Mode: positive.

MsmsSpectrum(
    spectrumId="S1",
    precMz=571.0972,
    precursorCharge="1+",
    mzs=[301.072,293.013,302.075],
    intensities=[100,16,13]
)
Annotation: Not annotated. RT 1.8 min.

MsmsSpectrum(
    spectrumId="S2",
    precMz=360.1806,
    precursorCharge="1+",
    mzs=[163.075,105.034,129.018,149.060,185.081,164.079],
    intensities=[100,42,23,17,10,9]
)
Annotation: C20H26NO5+; most likely C20H22O5 as [M+NH4]+. No structure assigned. Class: Benzene and substituted derivatives. Confidence 0.95. RT 2.0 min.
Assigned peaks: 105.034: C7H5O+; 129.018: C5H5O4+; 149.060: C9H9O2+; 163.075: C10H11O2+; 185.081: C9H13O4+
Ranked candidates for C20H22O5 [M+NH4]+: 0.30 Di(propylene glycol) dibenzoate, CC(COCC(C)OC(=O)c1ccccc1)OC(=O)c1ccccc1; 0.14 2-(2-benzoyloxypropoxy)propyl benzoate, CC(COC(=O)c1ccccc1)OCC(C)OC(=O)c1ccccc1; 0.08 3-(3-benzoyloxypropoxy)propyl benzoate, O=C(OCCCOCCCOC(=O)c1ccccc1)c1ccccc1; 0.07 2-(1-benzoyloxypropan-2-yloxy)propyl benzoate, CC(COC(=O)c1ccccc1)OC(C)COC(=O)c1ccccc1; 0.41 something else

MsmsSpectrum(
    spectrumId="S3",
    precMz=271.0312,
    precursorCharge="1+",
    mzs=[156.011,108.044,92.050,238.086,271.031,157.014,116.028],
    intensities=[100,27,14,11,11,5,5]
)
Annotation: [M+H]+ of sulfamethizole (C9H10N4O2S2); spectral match. Cc1nnc(NS(=O)(=O)c2ccc(N)cc2)s1. Class: Benzenoids > Benzene and substituted derivatives. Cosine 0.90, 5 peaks. RT 2.0 min.
Assigned peaks: 92.050: C6H6N+ from *c1ccc(N)cc1; 108.044: C6H6NO+; 116.028: C3H6N3S+; 156.011: C6H6NO2S+ from *S(=O)(=O)c1ccc(N)cc1; 271.031: precursor

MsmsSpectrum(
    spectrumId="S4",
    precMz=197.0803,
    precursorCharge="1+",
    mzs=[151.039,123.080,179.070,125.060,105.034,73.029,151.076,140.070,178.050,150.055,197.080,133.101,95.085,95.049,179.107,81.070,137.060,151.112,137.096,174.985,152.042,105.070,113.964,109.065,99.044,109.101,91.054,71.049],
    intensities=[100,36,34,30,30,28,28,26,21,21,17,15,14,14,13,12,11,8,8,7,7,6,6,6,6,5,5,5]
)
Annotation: C10H13O4+; most likely C10H12O4 as [M+H]+. No structure assigned. Confidence 0.91. RT 2.1 min.
Assigned peaks: 71.049: C4H7O+; 73.029: C3H5O2+; 81.070: C6H9+; 91.054: C7H7+; 95.049: C6H7O+; 95.085: C7H11+; 99.044: C5H7O2+; 105.034: C7H5O+; 105.070: C8H9+; 109.065: C7H9O+; 109.101: C8H13+; 123.080: C8H11O+; 125.060: C7H9O2+; 137.060: C8H9O2+; 151.039: C8H7O3+; 151.076: C9H11O2+; 179.070: C10H11O3+; 197.080: precursor

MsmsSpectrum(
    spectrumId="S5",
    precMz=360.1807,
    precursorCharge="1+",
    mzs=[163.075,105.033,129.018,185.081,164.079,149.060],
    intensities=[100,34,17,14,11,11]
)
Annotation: C20H26NO5+; most likely C20H22O5 as [M+NH4]+. No structure assigned. Class: Benzene and substituted derivatives. Confidence 0.95. RT 2.1 min.
Assigned peaks: 105.033: C7H5O+; 129.018: C5H5O4+; 149.060: C9H9O2+; 163.075: C10H11O2+; 185.081: C9H13O4+
Ranked candidates for C20H22O5 [M+NH4]+: 0.30 Di(propylene glycol) dibenzoate, CC(COCC(C)OC(=O)c1ccccc1)OC(=O)c1ccccc1; 0.14 2-(2-benzoyloxypropoxy)propyl benzoate, CC(COC(=O)c1ccccc1)OCC(C)OC(=O)c1ccccc1; 0.08 3-(3-benzoyloxypropoxy)propyl benzoate, O=C(OCCCOCCCOC(=O)c1ccccc1)c1ccccc1; 0.07 2-(1-benzoyloxypropan-2-yloxy)propyl benzoate, CC(COC(=O)c1ccccc1)OC(C)COC(=O)c1ccccc1; 0.41 something else

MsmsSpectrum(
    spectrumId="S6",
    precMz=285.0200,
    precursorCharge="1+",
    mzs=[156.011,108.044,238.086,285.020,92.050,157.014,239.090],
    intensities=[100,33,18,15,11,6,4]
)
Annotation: [M+H]+, C10H9ClN4O2S, Nc1ccc(S(=O)(=O)Nc2ccc(Cl)nn2)cc1, Sulfachloropyridazine [level 2] Ambiguous: Sulfaclozine (Nc1ccc(S(=O)(=O)Nc2cncc(Cl)n2)cc1) fits too. Belongs to Benzenoids > Benzene and substituted derivatives. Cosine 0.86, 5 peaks. RT 2.2 min.
Assigned peaks: 92.050: C6H6N+; 108.044: C6H6NO+; 156.011: C6H6NO2S+; 285.020: precursor

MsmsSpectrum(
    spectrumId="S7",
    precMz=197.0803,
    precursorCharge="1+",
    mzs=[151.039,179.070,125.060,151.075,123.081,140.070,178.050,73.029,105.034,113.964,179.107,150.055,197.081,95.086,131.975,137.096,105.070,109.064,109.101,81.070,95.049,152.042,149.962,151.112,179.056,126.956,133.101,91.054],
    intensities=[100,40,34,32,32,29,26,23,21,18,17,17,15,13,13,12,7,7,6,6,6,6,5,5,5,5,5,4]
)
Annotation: C10H13O4+; most likely C10H12O4 as [M+H]+. No structure assigned. Confidence 0.90. RT 2.3 min.
Assigned peaks: 73.029: C3H5O2+; 81.070: C6H9+; 91.054: C7H7+; 95.049: C6H7O+; 95.086: C7H11+; 105.034: C7H5O+; 105.070: C8H9+; 109.064: C7H9O+; 109.101: C8H13+; 123.081: C8H11O+; 125.060: C7H9O2+; 151.039: C8H7O3+; 151.075: C9H11O2+; 179.070: C10H11O3+; 197.081: precursor

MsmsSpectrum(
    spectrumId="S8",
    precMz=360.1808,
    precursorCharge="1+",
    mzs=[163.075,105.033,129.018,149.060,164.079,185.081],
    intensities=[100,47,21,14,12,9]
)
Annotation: C20H26NO5+; most likely C20H22O5 as [M+NH4]+. No structure assigned. Class: Benzene and substituted derivatives. Confidence 0.95. RT 2.3 min.
Assigned peaks: 105.033: C7H5O+; 129.018: C5H5O4+; 149.060: C9H9O2+; 163.075: C10H11O2+; 185.081: C9H13O4+
Ranked candidates for C20H22O5 [M+NH4]+: 0.30 Di(propylene glycol) dibenzoate, CC(COCC(C)OC(=O)c1ccccc1)OC(=O)c1ccccc1; 0.14 2-(2-benzoyloxypropoxy)propyl benzoate, CC(COC(=O)c1ccccc1)OCC(C)OC(=O)c1ccccc1; 0.08 3-(3-benzoyloxypropoxy)propyl benzoate, O=C(OCCCOCCCOC(=O)c1ccccc1)c1ccccc1; 0.07 2-(1-benzoyloxypropan-2-yloxy)propyl benzoate, CC(COC(=O)c1ccccc1)OC(C)COC(=O)c1ccccc1; 0.41 something else

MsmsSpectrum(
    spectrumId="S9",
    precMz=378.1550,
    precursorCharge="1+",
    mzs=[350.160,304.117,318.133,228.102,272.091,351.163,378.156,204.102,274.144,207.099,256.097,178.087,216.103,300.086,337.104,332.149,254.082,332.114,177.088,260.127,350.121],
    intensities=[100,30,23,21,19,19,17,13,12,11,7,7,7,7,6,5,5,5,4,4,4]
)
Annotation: C19H24NO7+; most likely C19H23NO7 as [M+H]+. No structure assigned. Confidence 0.90. RT 2.5 min.
Assigned peaks: 178.087: C10H12NO2+; 204.102: C12H14NO2+; 216.103: C13H14NO2+; 228.102: C14H14NO2+; 256.097: C15H14NO3+; 260.127: C15H18NO3+; 272.091: C15H14NO4+; 274.144: C16H20NO3+; 300.086: C16H14NO5+; 304.117: C16H18NO5+; 318.133: C17H20NO5+; 332.114: C17H18NO6+; 332.149: C18H22NO5+; 350.160: C18H24NO6+; 378.156: precursor

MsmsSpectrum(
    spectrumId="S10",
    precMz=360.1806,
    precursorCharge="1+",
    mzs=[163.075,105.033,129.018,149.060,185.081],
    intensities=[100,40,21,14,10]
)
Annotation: C20H26NO5+; most likely C20H22O5 as [M+NH4]+. No structure assigned. Class: Benzene and substituted derivatives. Confidence 0.95. RT 2.6 min.
Assigned peaks: 105.033: C7H5O+; 129.018: C5H5O4+; 149.060: C9H9O2+; 163.075: C10H11O2+; 185.081: C9H13O4+
Ranked candidates for C20H22O5 [M+NH4]+: 0.30 Di(propylene glycol) dibenzoate, CC(COCC(C)OC(=O)c1ccccc1)OC(=O)c1ccccc1; 0.14 2-(2-benzoyloxypropoxy)propyl benzoate, CC(COC(=O)c1ccccc1)OCC(C)OC(=O)c1ccccc1; 0.08 3-(3-benzoyloxypropoxy)propyl benzoate, O=C(OCCCOCCCOC(=O)c1ccccc1)c1ccccc1; 0.07 2-(1-benzoyloxypropan-2-yloxy)propyl benzoate, CC(COC(=O)c1ccccc1)OC(C)COC(=O)c1ccccc1; 0.41 something else

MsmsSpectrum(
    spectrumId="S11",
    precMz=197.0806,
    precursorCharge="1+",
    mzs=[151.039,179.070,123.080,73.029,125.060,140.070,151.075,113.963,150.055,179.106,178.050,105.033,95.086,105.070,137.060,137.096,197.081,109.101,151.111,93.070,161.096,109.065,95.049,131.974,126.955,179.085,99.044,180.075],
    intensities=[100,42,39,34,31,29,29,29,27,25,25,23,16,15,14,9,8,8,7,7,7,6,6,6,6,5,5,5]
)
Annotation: C10H13O4+; most likely C10H12O4 as [M+H]+. No structure assigned. Confidence 0.70. RT 2.6 min.
Assigned peaks: 73.029: C3H5O2+; 93.070: C7H9+; 95.049: C6H7O+; 95.086: C7H11+; 99.044: C5H7O2+; 105.033: C7H5O+; 105.070: C8H9+; 109.065: C7H9O+; 109.101: C8H13+; 123.080: C8H11O+; 125.060: C7H9O2+; 137.060: C8H9O2+; 151.039: C8H7O3+; 151.075: C9H11O2+; 179.070: C10H11O3+; 197.081: precursor
Ranked candidates for C10H12O4 [M+H]+: 0.25 Cantharidin, CC12C(=O)OC(=O)C1(C)C1CCC2O1; 0.05 beta-Hydroxypropiovanillone, COc1cc(C(=O)CCO)ccc1O; 0.70 something else

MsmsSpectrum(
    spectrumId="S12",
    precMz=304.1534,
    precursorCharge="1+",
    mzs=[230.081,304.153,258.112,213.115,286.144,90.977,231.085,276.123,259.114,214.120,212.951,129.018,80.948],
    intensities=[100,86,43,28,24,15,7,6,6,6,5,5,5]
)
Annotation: C17H22NO4+; most likely C17H21NO4 as [M+H]+. No structure assigned. Confidence 0.84. RT 2.6 min.
Assigned peaks: 129.018: C5H5O4+; 213.115: C14H15NO+•; 230.081: C13H12NO3+; 258.112: C15H16NO3+; 276.123: C15H18NO4+; 286.144: C17H20NO3+; 304.153: precursor

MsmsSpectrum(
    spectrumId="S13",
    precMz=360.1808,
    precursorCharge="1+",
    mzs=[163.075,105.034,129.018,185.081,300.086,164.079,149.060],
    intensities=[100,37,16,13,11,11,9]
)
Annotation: C20H26NO5+; most likely C20H22O5 as [M+NH4]+. No structure assigned. Class: Benzene and substituted derivatives. Confidence 0.94. RT 2.7 min.
Assigned peaks: 105.034: C7H5O+; 129.018: C5H5O4+; 149.060: C9H9O2+; 163.075: C10H11O2+; 185.081: C9H13O4+
Ranked candidates for C20H22O5 [M+NH4]+: 0.30 Di(propylene glycol) dibenzoate, CC(COCC(C)OC(=O)c1ccccc1)OC(=O)c1ccccc1; 0.14 2-(2-benzoyloxypropoxy)propyl benzoate, CC(COC(=O)c1ccccc1)OCC(C)OC(=O)c1ccccc1; 0.08 3-(3-benzoyloxypropoxy)propyl benzoate, O=C(OCCCOCCCOC(=O)c1ccccc1)c1ccccc1; 0.07 2-(1-benzoyloxypropan-2-yloxy)propyl benzoate, CC(COC(=O)c1ccccc1)OC(C)COC(=O)c1ccccc1; 0.41 something else

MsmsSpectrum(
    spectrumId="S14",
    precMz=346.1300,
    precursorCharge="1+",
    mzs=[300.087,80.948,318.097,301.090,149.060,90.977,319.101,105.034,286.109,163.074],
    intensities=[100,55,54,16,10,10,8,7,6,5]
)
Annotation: C18H20NO6+; most likely C18H19NO6 as [M+H]+. No structure assigned. Confidence 0.92. RT 2.8 min.
Assigned peaks: 105.034: C7H5O+; 149.060: C9H9O2+; 163.074: C10H11O2+; 286.109: C16H16NO4+; 300.087: C16H14NO5+; 318.097: C16H16NO6+

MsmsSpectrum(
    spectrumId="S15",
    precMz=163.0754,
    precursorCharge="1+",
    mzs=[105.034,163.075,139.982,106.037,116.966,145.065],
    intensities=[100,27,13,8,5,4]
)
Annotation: Ion formula C10H11O2+; adduct and structure open. May be an in-source fragment. Confidence 1.00. RT 2.8 min.
Assigned peaks: 105.034: C7H5O+; 145.065: C10H9O+; 163.075: precursor

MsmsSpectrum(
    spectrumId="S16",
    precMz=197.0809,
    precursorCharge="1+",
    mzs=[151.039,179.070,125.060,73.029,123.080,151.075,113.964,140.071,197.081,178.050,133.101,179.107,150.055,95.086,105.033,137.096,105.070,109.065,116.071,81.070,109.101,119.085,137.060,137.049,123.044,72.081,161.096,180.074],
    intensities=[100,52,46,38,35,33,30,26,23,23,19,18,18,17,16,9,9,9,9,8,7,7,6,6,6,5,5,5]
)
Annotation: C10H13O4+; most likely C10H12O4 as [M+H]+. No structure assigned. Confidence 0.92. RT 2.8 min.
Assigned peaks: 73.029: C3H5O2+; 81.070: C6H9+; 95.086: C7H11+; 105.033: C7H5O+; 105.070: C8H9+; 109.065: C7H9O+; 109.101: C8H13+; 119.085: C9H11+; 123.044: C7H7O2+; 123.080: C8H11O+; 125.060: C7H9O2+; 137.060: C8H9O2+; 151.039: C8H7O3+; 151.075: C9H11O2+; 179.070: C10H11O3+; 197.081: precursor
Ranked candidates for C10H12O4 [M+H]+: 0.21 beta-Hydroxypropiovanillone, COc1cc(C(=O)CCO)ccc1O; 0.79 something else

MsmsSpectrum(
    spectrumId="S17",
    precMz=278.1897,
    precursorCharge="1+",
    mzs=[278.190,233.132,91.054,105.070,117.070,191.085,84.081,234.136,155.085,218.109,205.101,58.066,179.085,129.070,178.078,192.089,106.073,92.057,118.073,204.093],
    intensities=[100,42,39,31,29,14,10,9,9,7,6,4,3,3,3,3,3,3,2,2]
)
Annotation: [M+H]+, C20H23N, CN(C)CCC=C1c2ccccc2CCc2ccccc21, Amitriptyline [level 2]. Belongs to Dibenzocycloheptenes. RT 2.9 min.
Assigned peaks: 58.066: C3H8N+ dimethyliminium; 84.081: C5H10N+; 91.054: C7H7+ benzyl/tropylium; 105.070: C8H9+; 117.070: C9H9+; 129.070: C10H9+; 155.085: C12H11+; 179.085: C14H11+; 191.085: C15H11+; 205.101: C16H13+ from *C=C1c2ccccc2CCc2ccccc21; 218.109: C17H14+•; 233.132: C18H17+; 278.190: precursor

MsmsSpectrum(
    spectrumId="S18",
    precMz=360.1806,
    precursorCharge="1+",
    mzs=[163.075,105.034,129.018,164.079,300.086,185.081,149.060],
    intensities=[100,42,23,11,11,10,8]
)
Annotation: C20H26NO5+; most likely C20H22O5 as [M+NH4]+. No structure assigned. Class: Benzene and substituted derivatives. Confidence 0.94. RT 2.9 min.
Assigned peaks: 105.034: C7H5O+; 129.018: C5H5O4+; 149.060: C9H9O2+; 163.075: C10H11O2+; 185.081: C9H13O4+
Ranked candidates for C20H22O5 [M+NH4]+: 0.30 Di(propylene glycol) dibenzoate, CC(COCC(C)OC(=O)c1ccccc1)OC(=O)c1ccccc1; 0.14 2-(2-benzoyloxypropoxy)propyl benzoate, CC(COC(=O)c1ccccc1)OCC(C)OC(=O)c1ccccc1; 0.08 3-(3-benzoyloxypropoxy)propyl benzoate, O=C(OCCCOCCCOC(=O)c1ccccc1)c1ccccc1; 0.07 2-(1-benzoyloxypropan-2-yloxy)propyl benzoate, CC(COC(=O)c1ccccc1)OC(C)COC(=O)c1ccccc1; 0.41 something else

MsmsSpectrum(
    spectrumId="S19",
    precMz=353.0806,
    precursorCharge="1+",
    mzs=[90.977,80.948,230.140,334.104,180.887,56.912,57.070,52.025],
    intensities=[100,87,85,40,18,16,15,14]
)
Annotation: Not annotated. RT 3.0 min.

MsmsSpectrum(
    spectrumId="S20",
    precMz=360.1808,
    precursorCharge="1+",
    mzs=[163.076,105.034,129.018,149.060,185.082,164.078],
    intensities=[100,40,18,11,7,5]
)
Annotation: C20H26NO5+; most likely C20H22O5 as [M+NH4]+. No structure assigned. Class: Benzene and substituted derivatives. Confidence 0.95. RT 3.1 min.
Assigned peaks: 105.034: C7H5O+; 129.018: C5H5O4+; 149.060: C9H9O2+; 163.076: C10H11O2+; 185.082: C9H13O4+
Ranked candidates for C20H22O5 [M+NH4]+: 0.30 Di(propylene glycol) dibenzoate, CC(COCC(C)OC(=O)c1ccccc1)OC(=O)c1ccccc1; 0.14 2-(2-benzoyloxypropoxy)propyl benzoate, CC(COC(=O)c1ccccc1)OCC(C)OC(=O)c1ccccc1; 0.08 3-(3-benzoyloxypropoxy)propyl benzoate, O=C(OCCCOCCCOC(=O)c1ccccc1)c1ccccc1; 0.07 2-(1-benzoyloxypropan-2-yloxy)propyl benzoate, CC(COC(=O)c1ccccc1)OC(C)COC(=O)c1ccccc1; 0.41 something else

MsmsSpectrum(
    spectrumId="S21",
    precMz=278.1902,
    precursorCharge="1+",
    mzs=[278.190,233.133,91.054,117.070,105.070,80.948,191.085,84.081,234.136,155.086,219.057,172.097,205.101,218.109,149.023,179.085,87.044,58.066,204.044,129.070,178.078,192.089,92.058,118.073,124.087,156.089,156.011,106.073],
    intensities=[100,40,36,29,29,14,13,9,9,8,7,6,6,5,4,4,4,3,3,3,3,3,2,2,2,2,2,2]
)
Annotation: Ion formula C20H24N+; adduct and structure open. Class: Dibenzocycloheptenes. Confidence 1.00. RT 3.2 min.
Assigned peaks: 58.066: C3H8N+; 84.081: C5H10N+; 91.054: C7H7+; 105.070: C8H9+; 117.070: C9H9+; 129.070: C10H9+; 155.086: C12H11+; 179.085: C14H11+; 191.085: C15H11+; 205.101: C16H13+; 218.109: C17H14+•; 233.133: C18H17+; 278.190: precursor

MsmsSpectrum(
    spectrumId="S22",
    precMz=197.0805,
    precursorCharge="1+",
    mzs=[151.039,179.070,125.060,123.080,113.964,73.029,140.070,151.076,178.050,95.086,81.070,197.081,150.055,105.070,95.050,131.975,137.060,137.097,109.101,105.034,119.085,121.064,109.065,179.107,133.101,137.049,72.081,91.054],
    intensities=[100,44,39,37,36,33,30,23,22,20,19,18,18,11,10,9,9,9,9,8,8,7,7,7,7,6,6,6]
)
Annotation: C10H13O4+; most likely C10H12O4 as [M+H]+. No structure assigned. Confidence 0.92. RT 3.3 min.
Assigned peaks: 73.029: C3H5O2+; 81.070: C6H9+; 91.054: C7H7+; 95.050: C6H7O+; 95.086: C7H11+; 105.034: C7H5O+; 105.070: C8H9+; 109.065: C7H9O+; 109.101: C8H13+; 119.085: C9H11+; 121.064: C8H9O+; 123.080: C8H11O+; 125.060: C7H9O2+; 137.060: C8H9O2+; 151.039: C8H7O3+; 151.076: C9H11O2+; 179.070: C10H11O3+; 197.081: precursor
Ranked candidates for C10H12O4 [M+H]+: 0.19 beta-Hydroxypropiovanillone, COc1cc(C(=O)CCO)ccc1O; 0.81 something else

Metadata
Sample origin: Homo sapiens
Instrument: Q Exactive
Sample: method: C18 reverse phase, positive ESI, Q Exactive; run type: standard; extract: ethanol-water (9:1)
Tags: SEED, untargeted metabolomics, fecal
Accession: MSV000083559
